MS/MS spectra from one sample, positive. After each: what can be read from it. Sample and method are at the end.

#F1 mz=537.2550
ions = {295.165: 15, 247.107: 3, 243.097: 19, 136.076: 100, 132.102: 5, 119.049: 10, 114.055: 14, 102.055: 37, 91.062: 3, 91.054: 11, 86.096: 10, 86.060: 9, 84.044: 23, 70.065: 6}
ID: C25H37N4O9+; most likely C25H36N4O9 as [M+H]+. No structure assigned. Likely class: Polypeptides. Confidence 1.00. Eluted at 4.4 min.
Peaks: 70.065: C4H8N+; 84.044: C4H6NO+; 86.060: C4H8NO+; 86.096: C5H12N+; 91.054: C7H7+; 102.055: C4H8NO2+; 114.055: C5H8NO2+; 119.049: C8H7O+; 132.102: C6H14NO2+; 136.076: C8H10NO+; 243.097: C10H15N2O5+; 295.165: C15H23N2O4+

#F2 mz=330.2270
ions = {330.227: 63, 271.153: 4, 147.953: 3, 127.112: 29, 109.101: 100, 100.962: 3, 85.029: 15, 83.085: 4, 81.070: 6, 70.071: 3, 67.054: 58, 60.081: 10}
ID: Composition C17H32NO5+; not identified further. Confidence 1.00. Eluted at 4.8 min.
Peaks: 60.081: C3H10N+; 67.054: C5H7+; 81.070: C6H9+; 85.029: C4H5O2+; 109.101: C8H13+; 127.112: C8H15O+; 271.153: C14H23O5+ (loss of C3H9N); 330.227: C17H32NO5+ precursor

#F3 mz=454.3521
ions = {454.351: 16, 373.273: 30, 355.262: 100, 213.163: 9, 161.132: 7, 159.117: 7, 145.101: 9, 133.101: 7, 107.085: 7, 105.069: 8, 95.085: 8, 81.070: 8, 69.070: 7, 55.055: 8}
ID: Composition C26H48NO5+; not identified further. Likely class: Steroids and steroid derivatives. Confidence 0.99. Eluted at 6.2 min.
Peaks: 55.055: C4H7+; 69.070: C5H9+; 81.070: C6H9+; 95.085: C7H11+; 105.069: C8H9+; 107.085: C8H11+; 133.101: C10H13+; 145.101: C11H13+; 159.117: C12H15+; 161.132: C12H17+; 213.163: C16H21+; 355.262: C24H35O2+ (loss of C2H13NO3); 373.273: C24H37O3+ (loss of C2H11NO2); 454.351: C26H48NO5+ precursor

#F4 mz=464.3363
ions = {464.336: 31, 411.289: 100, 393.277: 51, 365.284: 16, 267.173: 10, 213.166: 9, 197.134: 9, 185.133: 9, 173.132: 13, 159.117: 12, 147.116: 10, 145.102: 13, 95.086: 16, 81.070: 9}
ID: Composition C27H46NO5+; not identified further. Likely class: Steroids and steroid derivatives. Confidence 0.99. Eluted at 6.8 min.
Peaks: 81.070: C6H9+; 95.086: C7H11+; 145.102: C11H13+; 147.116: C11H15+; 159.117: C12H15+; 173.132: C13H17+; 185.133: C14H17+; 365.284: C26H37O+ (loss of CH9NO4); 393.277: C27H37O2+ (loss of H9NO3); 411.289: C27H39O3+ (loss of 2 H2O + NH3); 464.336: C27H46NO5+ precursor

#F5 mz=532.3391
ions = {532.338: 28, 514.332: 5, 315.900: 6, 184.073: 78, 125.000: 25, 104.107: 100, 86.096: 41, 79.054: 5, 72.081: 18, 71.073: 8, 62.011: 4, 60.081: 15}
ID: Level 3: LPC 19:3 | C27H50NO7P | [M+H]+. Eluted at 7.4 min.
Peaks: 60.081: C3H10N+; 72.081: C4H10N+; 79.054: C6H7+; 86.096: C5H12N+; 104.107: C5H14NO+; 125.000: C2H6O4P+; 184.073: C5H15NO4P+; 532.338: C27H51NO7P+ precursor

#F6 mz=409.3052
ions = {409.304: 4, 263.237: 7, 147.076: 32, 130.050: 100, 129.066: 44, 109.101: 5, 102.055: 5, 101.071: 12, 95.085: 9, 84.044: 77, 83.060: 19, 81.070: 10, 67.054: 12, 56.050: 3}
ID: Composition C23H41N2O4+; not identified further. Likely class: Carboxylic acids and derivatives. Confidence 1.00. Eluted at 7.6 min.
Peaks: 67.054: C5H7+; 81.070: C6H9+; 83.060: C4H7N2+; 84.044: C4H6NO+; 95.085: C7H11+; 101.071: C4H9N2O+; 102.055: C4H8NO2+; 109.101: C8H13+; 129.066: C5H9N2O2+; 130.050: C5H8NO3+; 147.076: C5H11N2O3+; 263.237: C18H31O+; 409.304: C23H41N2O4+ precursor

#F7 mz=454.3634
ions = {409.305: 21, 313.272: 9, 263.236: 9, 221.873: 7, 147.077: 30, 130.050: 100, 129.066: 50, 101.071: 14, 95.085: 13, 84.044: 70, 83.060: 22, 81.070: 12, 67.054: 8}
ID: C25H48N3O4+; most likely C25H44N2O4 as [M+NH4]+. No structure assigned. Likely class: Carboxylic acids and derivatives. Confidence 0.90. Eluted at 7.7 min.
Peaks: 67.054: C5H7+; 81.070: C6H9+; 83.060: C4H7N2+; 84.044: C4H6NO+; 95.085: C7H11+; 101.071: C4H9N2O+; 129.066: C5H9N2O2+; 130.050: C5H8NO3+; 147.077: C5H11N2O3+; 263.236: C18H31O+; 409.305: C23H41N2O4+ (loss of C2H7N)

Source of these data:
Source: Mus musculus
MS platform: Q Exactive
This injection: material: liver; genotype: Baat knockout; extract: 70% methanol
Project: BAAT knockout mouse metabolome
